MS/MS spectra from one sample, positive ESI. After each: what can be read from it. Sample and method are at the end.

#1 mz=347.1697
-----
83.0497 <9> (C5H7O+)
101.0601 <45> (C5H9O2+)
111.0443 <68> (C6H7O2+)
129.0547 <81> (C6H9O3+)
147.0651 <59> (C6H11O4+)
183.1015 <17> (C10H15O3+ loss of C6H12O5)
201.1120 <100> (C10H17O4+ loss of C6H10O4)
-----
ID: Likely formula C16H26O8 ([M+H]+, ion C16H27O8+). Estimated probability 0.92. Retention 393 s.
Structure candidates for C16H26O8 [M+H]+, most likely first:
- 0.46 6-[4-(5-carboxypentanoyloxy)butoxy]-6-oxohexanoic acid, O=C(O)CCCCC(=O)OCCCCOC(=O)CCCCC(=O)O
- 0.15 6-[3-(5-carboxypentanoyloxy)butoxy]-6-oxohexanoic acid, CC(CCOC(=O)CCCCC(=O)O)OC(=O)CCCCC(=O)O
- 0.05 CC(COC(=O)CCCCC(=O)O)COC(=O)CCCCC(=O)O
- 0.34 not listed

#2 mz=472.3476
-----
87.0449 <6> (C4H7O2+)
89.0602 <100> (C4H9O2+)
91.0219 <4>
97.0651 <4>
115.0758 <6> (C6H11O2+)
117.0913 <63> (C6H13O2+)
142.9012 <4>
147.1014 <33> (C7H15O3+)
175.1329 <22> (C9H19O3+)
200.9527 <8>
205.1434 <11> (C10H21O4+)
233.1745 <11> (C12H25O4+)
281.1965 <9> (C13H29O6+ loss of C9H21NO3)
455.3214 <11> (C22H47O9+ loss of NH3)
-----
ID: Likely formula C22H46O9 ([M+NH4]+, ion C22H50NO9+). Class: Organooxygen compounds. Estimated probability 0.97. Retention 395 s.
Structure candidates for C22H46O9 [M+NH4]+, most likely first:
- 0.09 CC(CO)OCC(C)OCC(C)OCC(C)OCC(C)OCC(C)OCCOCCO (in silico)
- 0.04 COCC(O)COC(C)COC(C)COC(C)COC(C)COC(C)COC(C)CO
- 0.87 not listed

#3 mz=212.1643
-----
79.0547 <9> (C6H7+ loss of C6H15NO2)
81.0704 <30> (C6H9+ loss of C6H13NO2)
83.0861 <36> (C6H11+ loss of C6H11NO2)
88.9530 <9>
93.0704 <32> (C7H9+ loss of C5H13NO2)
95.0859 <13> (C7H11+ loss of C5H11NO2)
97.0652 <15> (C6H9O+ loss of C6H13NO)
100.0762 <10> (C5H10NO+ loss of C7H12O)
107.0858 <24> (C8H11+ loss of C4H11NO2)
109.1018 <9> (C8H13+ loss of C4H9NO2)
111.0806 <15> (C7H11O+ loss of C5H11NO)
121.1014 <17> (C9H13+ loss of C3H9NO2)
149.1325 <66> (C11H17+ loss of CH5NO2)
166.1590 <96> (C11H20N+ loss of CH2O2)
167.1428 <21> (C11H19O+ loss of CH3NO)
184.1695 <14> (C11H22NO+ loss of CO)
194.1539 <15> (C12H20NO+ loss of H2O)
212.1644 <100> (C12H22NO2+ (precursor))
-----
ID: Composition C12H22NO2+; not identified further. Estimated probability 1.00. Retention 396 s.

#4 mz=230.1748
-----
81.0704 <8> (C6H9+ loss of C6H15NO3)
83.0861 <10> (C6H11+ loss of C6H13NO3)
93.0703 <8> (C7H9+ loss of C5H15NO3)
95.0859 <4>
97.0652 <4>
107.0859 <7> (C8H11+ loss of C4H13NO3)
109.1013 <3>
111.0807 <4>
121.1012 <5> (C9H13+ loss of C3H11NO3)
149.1324 <27> (C11H17+ loss of CH7NO3)
159.1166 <4> (C12H15+ loss of H9NO3)
166.1590 <35> (C11H20N+ loss of CH2O2 + H2O)
167.1429 <10> (C11H19O+ loss of CH5NO2)
184.1696 <7> (C11H22NO+ loss of CH2O2)
194.1538 <12> (C12H20NO+ loss of 2 H2O)
212.1643 <100> (C12H22NO2+ loss of H2O)
-----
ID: Likely formula C12H23NO3 ([M+H]+, ion C12H24NO3+). Estimated probability 0.98. Retention 396 s.
Structure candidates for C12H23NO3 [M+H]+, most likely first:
- 0.21 12-amino-12-oxododecanoic acid, NC(=O)CCCCCCCCCCC(=O)O (in silico)
- 0.79 not listed

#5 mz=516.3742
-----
75.0447 <18> (C3H7O2+)
87.0444 <7> (C4H7O2+)
89.0603 <34> (C4H9O2+)
97.0655 <10> (C6H9O+)
99.0810 <10> (C6H11O+)
103.0756 <6> (C5H11O2+)
115.0756 <24> (C6H11O2+)
117.0913 <100> (C6H13O2+)
133.0860 <71> (C6H13O3+)
140.0681 <23>
150.9247 <6>
151.0966 <7> (C6H15O4+)
173.1180 <8> (C9H17O3+)
175.1326 <43> (C9H19O3+)
190.1897 <6>
191.1281 <24> (C9H19O4+)
233.1752 <15> (C12H25O4+)
499.3466 <9>
-----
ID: Likely formula C24H50O10 ([M+NH4]+, ion C24H54NO10+). Estimated probability 0.96. Retention 401 s.

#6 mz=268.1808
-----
94.0656 <2> (C6H8N+ loss of C11H14N2)
107.0732 <1>
119.0607 <1> (C7H7N2+ loss of C10H15N)
120.0811 <3> (C8H10N+ loss of C9H12N2)
122.0966 <21> (C8H12N+ loss of C9H10N2)
130.0652 <12> (C9H8N+ loss of C8H14N2)
132.0683 <1>
147.0917 <12> (C9H11N2+ loss of C8H11N)
150.1277 <3> (C10H16N+ loss of C7H6N2)
250.1798 <1>
251.1543 <4> (C17H19N2+ loss of NH3)
268.1808 <100> (C17H22N3+ (precursor))
-----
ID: Likely formula C17H21N3 ([M+H]+, ion C17H22N3+). Class: Benzene and substituted derivatives. Estimated probability 0.97. Retention 406 s.

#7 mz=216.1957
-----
81.0705 <37> (C6H9+ loss of C6H17NO2)
83.0861 <50> (C6H11+ loss of C6H15NO2)
93.0704 <17> (C7H9+ loss of C5H17NO2)
95.0860 <24> (C7H11+ loss of C5H15NO2)
97.0652 <18> (C6H9O+ loss of C6H17NO)
97.1017 <43> (C7H13+ loss of C5H13NO2)
107.0859 <37> (C8H11+ loss of C4H15NO2)
109.1014 <11> (C8H13+ loss of C4H13NO2)
111.0809 <19> (C7H11O+ loss of C5H15NO)
121.1015 <30> (C9H13+ loss of C3H13NO2)
123.1171 <10> (C9H15+ loss of C3H11NO2)
125.0963 <18>
135.1169 <10> (C10H15+ loss of C2H11NO2)
139.1119 <9> (C9H15O+ loss of C3H11NO)
163.1481 <100> (C12H19+ loss of 2 H2O + NH3)
181.1586 <43> (C12H21O+ loss of H2O + NH3)
198.1852 <24> (C12H24NO+ loss of H2O)
216.1956 <10> (C12H26NO2+ (precursor))
-----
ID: Composition C12H26NO2+; not identified further. Estimated probability 1.00. Retention 406 s.

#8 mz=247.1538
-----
83.0497 <25> (C5H7O+ loss of C7H16O4)
97.0652 <13> (C6H9O+ loss of C6H14O4)
101.0601 <12> (C5H9O2+ loss of C7H14O3)
111.0443 <100> (C6H7O2+ loss of C6H16O3)
115.0756 <85> (C6H11O2+ loss of C6H12O3)
124.0870 <19>
129.0547 <64> (C6H9O3+ loss of C6H14O2)
143.0703 <61> (C7H11O3+ loss of C5H12O2)
147.0652 <10> (C6H11O4+ loss of C6H12O)
161.0808 <60> (C7H13O4+ loss of C5H10O)
215.1276 <17> (C11H19O4+ loss of CH4O)
229.1433 <13> (C12H21O4+ loss of H2O)
-----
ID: Likely formula C12H22O5 ([M+H]+, ion C12H23O5+). Estimated probability 1.00. Retention 409 s.

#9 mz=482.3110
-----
76.0398 <11> (C2H6NO2+)
146.0448 <18> (C5H8NO4+)
159.1170 <10> (C12H15+)
197.1330 <9> (C15H17+)
199.1481 <12> (C15H19+)
227.1433 <12> (C16H19O+)
235.1485 <12> (C18H19+)
253.1590 <12> (C18H21O+)
253.1950 <68> (C19H25+)
255.2106 <100> (C19H27+)
271.2056 <21> (C19H27O+)
283.2429 <22> (C21H31+ loss of C5H13NO7)
293.2252 <27>
317.2261 <22> (C24H29+ loss of C2H15NO7)
335.2364 <72>
410.2688 <53> (C26H36NO3+ loss of H8O4)
428.2798 <30> (C26H38NO4+ loss of 3 H2O)
446.2882 <10>
-----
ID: Likely formula C26H43NO7 ([M+H]+, ion C26H44NO7+). Class: Steroids and steroid derivatives. Estimated probability 0.97. Retention 410 s.

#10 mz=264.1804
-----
83.0497 <16> (C5H7O+ loss of C7H19NO4)
97.0652 <11> (C6H9O+ loss of C6H17NO4)
101.0601 <8> (C5H9O2+ loss of C7H17NO3)
111.0443 <95> (C6H7O2+ loss of C6H19NO3)
115.0756 <65> (C6H11O2+ loss of C6H15NO3)
129.0547 <49> (C6H9O3+ loss of C6H17NO2)
143.0702 <100> (C7H11O3+ loss of C5H15NO2)
147.0650 <11> (C6H11O4+ loss of C6H15NO)
161.0807 <98> (C7H13O4+ loss of C5H13NO)
215.1277 <44> (C11H19O4+ loss of CH7NO)
229.1432 <59> (C12H21O4+ loss of H2O + NH3)
247.1538 <10> (C12H23O5+ loss of NH3)
-----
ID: Likely formula C12H22O5 ([M+NH4]+, ion C12H26NO5+). Estimated probability 1.00. Retention 412 s.
Structure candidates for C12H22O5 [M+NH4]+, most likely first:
- 0.17 7-(5-hydroxypentoxy)-7-oxoheptanoic acid, O=C(O)CCCCCC(=O)OCCCCCO
- 0.05 CC(C)(CO)COC(=O)CCCCCC(=O)O (in silico)
- 0.78 not listed

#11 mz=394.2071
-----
83.0497 <13> (C5H7O+)
97.0652 <4>
101.0602 <5> (C5H9O2+)
111.0444 <48> (C6H7O2+)
115.0756 <22> (C6H11O2+)
129.0547 <19> (C6H9O3+)
143.0703 <32> (C7H11O3+)
155.0702 <51> (C8H11O3+)
161.0808 <29> (C7H13O4+)
173.0808 <80> (C8H13O4+)
187.0964 <100> (C9H15O4+)
217.1070 <60> (C10H17O5+ loss of C7H15NO4)
249.1331 <22> (C11H21O6+ loss of C6H11NO3)
359.1699 <3>
-----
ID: Likely formula C17H28O9 ([M+NH4]+, ion C17H32NO9+). Class: Carboxylic acids and derivatives. Estimated probability 0.98. Retention 414 s.
Structure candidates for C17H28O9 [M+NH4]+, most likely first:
- 0.14 COC(=O)CCCCC(=O)OCCOCCOC(=O)CCCCC(=O)O (in silico)
- 0.86 not listed

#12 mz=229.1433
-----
81.0704 <25> (C6H9+ loss of C6H12O4)
91.0548 <14> (C7H7+ loss of C5H14O4)
95.0857 <7> (C7H11+ loss of C5H10O4)
97.0650 <8> (C6H9O+ loss of C6H12O3)
105.0704 <17> (C8H9+ loss of C4H12O4)
107.0859 <6> (C8H11+ loss of C4H10O4)
109.0651 <6> (C7H9O+ loss of C5H12O3)
119.0856 <15> (C9H11+ loss of C3H10O4)
121.1012 <15> (C9H13+ loss of C3H8O4)
123.1170 <19> (C9H15+ loss of C3H6O4)
133.1011 <7> (C10H13+ loss of C2H8O4)
147.1168 <100> (C11H15+ loss of CH6O4)
157.1012 <16> (C12H13+ loss of H8O4)
165.1273 <40> (C11H17O+ loss of CH2O2 + H2O)
175.1117 <23> (C12H15O+ loss of 3 H2O)
193.1216 <10> (C12H17O2+ loss of 2 H2O)
211.1325 <10>
229.1432 <94> (C12H21O4+ (precursor))
-----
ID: Level 3: C12H20O4 | [M+H]+ | FA 12:2;O2 or isomer. May be an in-source fragment of scan 10. Retention 415 s.

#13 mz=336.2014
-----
83.0498 <3>
101.0601 <100> (C5H9O2+)
111.0444 <18> (C6H7O2+)
129.0548 <17> (C6H9O3+)
147.0650 <11> (C6H11O4+ loss of C9H19NO3)
201.1127 <3>
229.1070 <9>
247.1175 <34> (C11H19O6+ loss of C4H11NO)
-----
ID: Composition C15H30NO7+; not identified further. Estimated probability 0.98. Retention 421 s.

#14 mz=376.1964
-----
85.0289 <15> (C4H5O2+)
111.0444 <4> (C6H7O2+)
127.0389 <6> (C6H7O3+)
145.0496 <81> (C6H9O4+)
213.1121 <100> (C11H17O4+ loss of C6H13NO4)
215.1275 <4> (C11H19O4+ loss of C6H11NO4)
231.1228 <14> (C11H19O5+ loss of C6H11NO3)
323.1490 <12> (C17H23O6+ loss of 2 H2O + NH3)
341.1590 <4>
359.1698 <15> (C17H27O8+ loss of NH3)
-----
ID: Likely formula C17H26O8 ([M+NH4]+, ion C17H30NO8+). Estimated probability 0.97. Retention 422 s.

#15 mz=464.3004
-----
76.0399 <10> (C2H6NO2+)
157.1011 <7> (C12H13+)
183.1168 <7> (C14H15+)
199.1483 <12> (C15H19+)
209.1324 <25> (C16H17+)
223.1481 <7> (C17H19+)
225.1634 <9> (C17H21+)
227.1431 <29> (C16H19O+)
235.1481 <26> (C18H19+)
253.1585 <19> (C18H21O+)
261.1642 <7>
307.2408 <7>
317.2263 <45> (C24H29+ loss of C2H13NO6)
335.2366 <100> (C24H31O+ loss of C2H11NO5)
353.2475 <31> (C24H33O2+ loss of C2H9NO4)
410.2690 <28> (C26H36NO3+ loss of 3 H2O)
428.2795 <35> (C26H38NO4+ loss of 2 H2O)
446.2904 <20> (C26H40NO5+ loss of H2O)
-----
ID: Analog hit: glycocholic acid | CC(CCC(=O)NCC(=O)O)C1CCC2C3C(O)CC4CC(O)CCC4(C)C3CC(O)C12C | [M+H]+ | delta -2.0157 | -H2. So [M+H]+ of C26H41NO6. Reads as two fewer hydrogens (one more ring or double bond). The scaffold is a hypothesis. Retention 423 s.

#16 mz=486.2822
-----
89.0603 <3>
90.9768 <2>
103.0758 <10> (C5H11O2+)
115.0759 <2> (C6H11O2+)
117.0913 <17> (C6H13O2+)
133.0863 <3>
158.8087 <2>
161.1169 <3> (C8H17O3+)
174.8158 <2>
175.1332 <8> (C9H19O3+)
267.7355 <2>
411.2474 <3>
426.2590 <2>
441.5414 <2>
468.2701 <2>
486.2823 <100> (C26H41NNaO6+ (precursor))
-----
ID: Likely formula C26H41NO6 ([M+Na]+, ion C26H41NNaO6+). Class: Steroids and steroid derivatives. This ion alone may not settle the call. Estimated probability 0.91. Retention 425 s.

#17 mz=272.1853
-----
95.0861 <3>
100.0761 <24> (C5H10NO+ loss of C9H16O3)
109.1015 <9> (C8H13+ loss of C6H13NO4)
128.0709 <4> (C6H10NO2+ loss of C8H16O2)
137.0961 <17> (C9H13O+ loss of C5H13NO3)
154.1226 <44> (C9H16NO+ loss of C5H10O3)
182.1182 <3>
192.9111 <4>
226.1801 <100> (C13H24NO2+ loss of CH2O2)
244.1907 <3>
254.1749 <40> (C14H24NO3+ loss of H2O)
272.1843 <7> (C14H26NO4+ (precursor))
-----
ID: Likely formula C14H25NO4 ([M+H]+, ion C14H26NO4+). Estimated probability 0.81. Retention 425 s.

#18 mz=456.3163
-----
103.0758 <12> (C5H11O2+)
115.0757 <7> (C6H11O2+)
117.0913 <30> (C6H13O2+)
131.0704 <100> (C6H11O3+)
175.1332 <14> (C9H19O3+)
185.1028 <4>
189.1125 <4> (C9H17O4+)
262.9222 <4>
439.2935 <3>
-----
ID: Likely formula C21H42O9 ([M+NH4]+, ion C21H46NO9+). Class: Organooxygen compounds. Estimated probability 0.98. Retention 426 s.
Structure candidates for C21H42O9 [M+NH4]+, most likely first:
- 0.19 CC(O)COC(C)COC(C)COC(C)COC(C)COC(C)COC(C)C(=O)O (in silico)
- 0.08 CC(O)COC(C)COC(C)COC(C)COC(C)COC(C)COCCC(=O)O
- 0.73 not listed

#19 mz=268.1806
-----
90.9771 <1>
91.0546 <1>
107.0733 <2>
120.0810 <3> (C8H10N+ loss of C9H12N2)
122.0966 <25> (C8H12N+ loss of C9H10N2)
130.0652 <2> (C9H8N+ loss of C8H14N2)
132.0682 <1>
147.0916 <15> (C9H11N2+ loss of C8H11N)
148.0752 <1>
251.1308 <1>
251.1543 <6> (C17H19N2+ loss of NH3)
268.1805 <100> (C17H22N3+ (precursor))
-----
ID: Likely formula C17H21N3 ([M+H]+, ion C17H22N3+). Class: Benzene and substituted derivatives. Estimated probability 0.98. Retention 427 s.

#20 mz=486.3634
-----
90.9770 <8>
96.9230 <4>
103.0758 <45> (C5H11O2+)
115.0755 <13> (C6H11O2+)
117.0912 <100> (C6H13O2+)
161.1173 <24> (C8H17O3+)
175.1328 <44> (C9H19O3+)
208.8479 <5>
219.1582 <9>
233.1746 <13> (C12H25O4+)
233.2776 <5>
257.1257 <5>
469.3342 <7>
-----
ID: Likely formula C23H48O9 ([M+NH4]+, ion C23H52NO9+). Estimated probability 0.98. Retention 428 s.
Structure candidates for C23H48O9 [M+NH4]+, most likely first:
- 0.09 CC(O)COC(C)COC(C)COC(C)COC(C)COC(C)COC(C)COCCO (in silico)
- 0.06 CC(CO)OCC(C)OCC(C)OCC(C)OCC(C)OCC(C)OCC(C)OCCO (in silico)
- 0.85 not listed

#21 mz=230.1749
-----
107.0859 <16> (C8H11+ loss of C4H13NO3)
125.0963 <11> (C8H13O+ loss of C4H11NO2)
135.0805 <11> (C9H11O+ loss of C3H13NO2)
153.0909 <13> (C9H13O2+ loss of C3H11NO)
170.1539 <22> (C10H20NO+ loss of C2H4O2)
177.1267 <4>
195.1382 <7> (C12H19O2+ loss of H2O + NH3)
198.1489 <100> (C11H20NO2+ loss of CH4O)
230.1741 <11> (C12H24NO3+ (precursor))
-----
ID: Likely formula C12H23NO3 ([M+H]+, ion C12H24NO3+). Estimated probability 0.78. Retention 428 s.

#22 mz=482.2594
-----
83.0497 <13> (C5H7O+)
101.0602 <3>
111.0443 <57> (C6H7O2+)
115.0757 <23> (C6H11O2+)
127.0754 <3>
129.0547 <23> (C6H9O3+)
143.0703 <31> (C7H11O3+)
155.0702 <100> (C8H11O3+)
161.0808 <31> (C7H13O4+)
173.0808 <47> (C8H13O4+)
187.0965 <89> (C9H15O4+)
199.0965 <6> (C10H15O4+)
217.1070 <99> (C10H17O5+)
249.1330 <24> (C11H21O6+)
261.1331 <20> (C12H21O6+)
403.1966 <12> (C19H31O9+ loss of C2H9NO2)
433.2068 <14> (C20H33O10+ loss of CH7NO)
-----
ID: Likely formula C21H36O11 ([M+NH4]+, ion C21H40NO11+). Estimated probability 0.96. Retention 429 s.

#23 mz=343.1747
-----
83.0497 <9> (C5H7O+)
101.0601 <23> (C5H9O2+)
111.0443 <34> (C6H7O2+)
129.0547 <31> (C6H9O3+)
147.0652 <15> (C6H11O4+ loss of C11H16O3)
197.1174 <4>
215.1277 <100> (C11H19O4+ loss of C6H8O3)
-----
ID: Composition C17H27O7+; not identified further. Estimated probability 0.96. Retention 435 s.

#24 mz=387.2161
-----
157.1014 <3>
159.0804 <33> (C11H11O+)
185.0961 <100> (C13H13O+)
197.0960 <6> (C14H13O+ loss of C9H18O4)
211.1114 <3>
252.1508 <11> (C18H20O+•)
267.1741 <20> (C19H23O+ loss of C4H8O4)
387.2177 <6> (C23H31O5+ (precursor))
-----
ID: Composition C23H31O5+; not identified further. Estimated probability 0.99. Retention 436 s.

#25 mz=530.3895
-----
87.0450 <8> (C4H7O2+)
89.0602 <100> (C4H9O2+)
101.0438 <4>
115.0756 <8> (C6H11O2+)
117.0912 <35> (C6H13O2+)
147.1016 <38> (C7H15O3+)
167.9076 <6>
175.1332 <10> (C9H19O3+)
205.1434 <10> (C10H21O4+)
233.1753 <7> (C12H25O4+)
251.3165 <6>
276.3410 <6>
312.2500 <5>
326.9038 <5>
405.1621 <9>
514.0161 <6>
524.4851 <5>
-----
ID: Likely formula C25H52O10 ([M+NH4]+, ion C25H56NO10+). Class: Organooxygen compounds. Estimated probability 0.96. Retention 437 s.
Structure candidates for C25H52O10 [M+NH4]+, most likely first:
- 0.16 CC(CO)OCC(C)OCC(C)OCC(C)OCC(C)OCC(C)OCC(C)OCCOCCO (in silico)
- 0.03 CC(O)COC(C)COC(C)COC(C)COC(C)COC(C)COC(C)COCCOCCO (in silico)
- 0.81 not listed

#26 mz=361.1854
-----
83.0496 <3>
101.0601 <12> (C5H9O2+)
111.0444 <19> (C6H7O2+)
129.0547 <19> (C6H9O3+)
147.0652 <12> (C6H11O4+)
215.1278 <100> (C11H19O4+ loss of C6H10O4)
-----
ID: Composition C17H29O8+; not identified further. Class: Carboxylic acids and derivatives. Estimated probability 0.98. Retention 437 s.

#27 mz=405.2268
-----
157.1011 <4> (C12H13+)
159.0804 <5> (C11H11O+)
185.0961 <47> (C13H13O+)
203.1066 <100> (C13H15O2+)
215.1065 <3>
267.1743 <13> (C19H23O+ loss of C4H10O5)
285.1848 <4>
387.2163 <32> (C23H31O5+ loss of H2O)
-----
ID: Composition C23H33O6+; not identified further. Estimated probability 1.00. Retention 437 s.

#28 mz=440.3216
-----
97.0652 <21> (C6H9O+)
115.0756 <100> (C6H11O2+)
117.0913 <38> (C6H13O2+)
173.1171 <6> (C9H17O3+)
175.1330 <14> (C9H19O3+)
231.1591 <4> (C12H23O4+)
233.1758 <5> (C12H25O4+)
-----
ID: Likely formula C21H42O8 ([M+NH4]+, ion C21H46NO8+). Class: Organooxygen compounds. Estimated probability 0.99. Retention 438 s.
Structure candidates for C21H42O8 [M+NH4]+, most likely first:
- 0.13 CC(O)COC(C)COC(C)COC(C)COC(C)COC(C)COCC1CO1 (in silico)
- 0.87 not listed

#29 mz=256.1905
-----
98.0968 <7> (C6H12N+ loss of C8H14O3)
100.1125 <59> (C6H14N+ loss of C8H12O3)
111.0807 <7> (C7H11O+ loss of C7H15NO2)
126.0913 <5> (C7H12NO+ loss of C7H14O2)
139.0753 <13> (C8H11O2+ loss of C6H15NO)
210.1497 <5> (C12H20NO2+ loss of C2H6O)
210.1851 <15> (C13H24NO+ loss of CH2O2)
232.9277 <4>
238.1800 <100> (C14H24NO2+ loss of H2O)
256.1903 <24> (C14H26NO3+ (precursor))
-----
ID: Likely formula C14H25NO3 ([M+H]+, ion C14H26NO3+). Estimated probability 0.94. Retention 439 s.

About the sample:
Mass spectrometer: Q Exactive
Study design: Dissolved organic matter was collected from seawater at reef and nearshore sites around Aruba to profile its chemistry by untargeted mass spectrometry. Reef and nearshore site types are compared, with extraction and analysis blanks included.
Run type: blank
Method: C18 reverse phase, Q Exactive
Data set: DOM samples from Aruba 2019
